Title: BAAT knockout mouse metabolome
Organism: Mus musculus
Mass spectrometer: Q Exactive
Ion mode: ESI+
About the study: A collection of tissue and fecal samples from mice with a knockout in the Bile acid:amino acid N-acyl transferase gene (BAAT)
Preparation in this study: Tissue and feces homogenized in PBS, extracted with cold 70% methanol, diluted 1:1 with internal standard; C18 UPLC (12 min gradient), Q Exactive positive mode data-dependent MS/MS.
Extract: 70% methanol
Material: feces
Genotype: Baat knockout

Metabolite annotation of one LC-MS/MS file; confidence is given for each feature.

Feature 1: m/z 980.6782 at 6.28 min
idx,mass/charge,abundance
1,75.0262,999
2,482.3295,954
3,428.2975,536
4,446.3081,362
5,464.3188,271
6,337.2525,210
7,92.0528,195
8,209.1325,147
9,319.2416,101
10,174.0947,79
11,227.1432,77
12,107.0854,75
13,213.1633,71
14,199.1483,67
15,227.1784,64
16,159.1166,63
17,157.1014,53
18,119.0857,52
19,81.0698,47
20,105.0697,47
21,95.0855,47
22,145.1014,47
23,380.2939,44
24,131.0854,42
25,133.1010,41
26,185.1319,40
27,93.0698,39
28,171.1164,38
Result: Likely formula C27H47NO4S ([2M+NH4]+, ion C54H98N3O8S2+). Another ion of the same compound would help confirm this. Estimated probability 0.92.
Assigned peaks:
  75.0262 C3H7S+
  81.0698 C6H9+
  92.0528 C3H10NS+
  95.0855 C7H11+
  105.0697 C8H9+
  107.0854 C8H11+
  119.0857 C9H11+
  131.0854 C10H11+
  133.1010 C10H13+
  145.1014 C11H13+
  157.1014 C12H13+
  159.1166 C12H15+
  174.0947 C8H16NOS+
  199.1483 C15H19+
  213.1633 C16H21+
  227.1432 C16H19O+
  227.1784 C17H23+
  446.3081 C27H44NO2S+
  464.3188 C27H46NO3S+
  482.3295 C27H48NO4S+

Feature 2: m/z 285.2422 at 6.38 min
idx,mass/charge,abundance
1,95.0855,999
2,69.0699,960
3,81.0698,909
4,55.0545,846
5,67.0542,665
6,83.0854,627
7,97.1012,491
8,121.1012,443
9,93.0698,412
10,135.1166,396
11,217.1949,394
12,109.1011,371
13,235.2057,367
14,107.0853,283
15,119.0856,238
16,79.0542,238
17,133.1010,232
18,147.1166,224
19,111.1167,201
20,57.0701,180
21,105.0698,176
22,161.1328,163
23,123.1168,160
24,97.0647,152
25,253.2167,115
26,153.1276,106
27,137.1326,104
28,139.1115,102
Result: Level 3: related to the [M+H]+ ion of Methyl 12-hydroxyoctadecanoate, CCCCCCC(O)CCCCCCCCCCC(=O)OC, with -C2H6 (-30.0470 Da). Likely C17H32O3, observed as [M+H]+. The scaffold is a hypothesis.
Assigned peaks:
  55.0545 C4H7+
  57.0701 C4H9+
  67.0542 C5H7+
  69.0699 C5H9+
  79.0542 C6H7+
  81.0698 C6H9+
  83.0854 C6H11+
  93.0698 C7H9+
  95.0855 C7H11+
  97.0647 C6H9O+
  97.1012 C7H13+
  105.0698 C8H9+
  107.0853 C8H11+
  109.1011 C8H13+
  111.1167 C8H15+
  119.0856 C9H11+
  123.1168 C9H15+
  133.1010 C10H13+
  135.1166 C10H15+
  137.1326 C10H17+
  139.1115 C9H15O+
  147.1166 C11H15+
  153.1276 C10H17O+
  217.1949 C16H25+
  235.2057 C16H27O+

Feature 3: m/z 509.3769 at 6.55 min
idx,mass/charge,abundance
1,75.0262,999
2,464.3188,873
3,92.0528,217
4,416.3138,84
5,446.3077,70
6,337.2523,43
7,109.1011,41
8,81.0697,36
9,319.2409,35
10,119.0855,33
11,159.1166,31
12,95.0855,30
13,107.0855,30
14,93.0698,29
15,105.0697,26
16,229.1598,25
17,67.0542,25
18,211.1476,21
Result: Tentative composition C29H53N2O3S+. Another ion of the same compound would help confirm this. Estimated probability 0.75.
Assigned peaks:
  75.0262 C3H7S+
  92.0528 C3H10NS+
  109.1011 C8H13+
  337.2523 C16H37N2O3S+
  446.3077 C27H44NO2S+
  464.3188 C27H46NO3S+
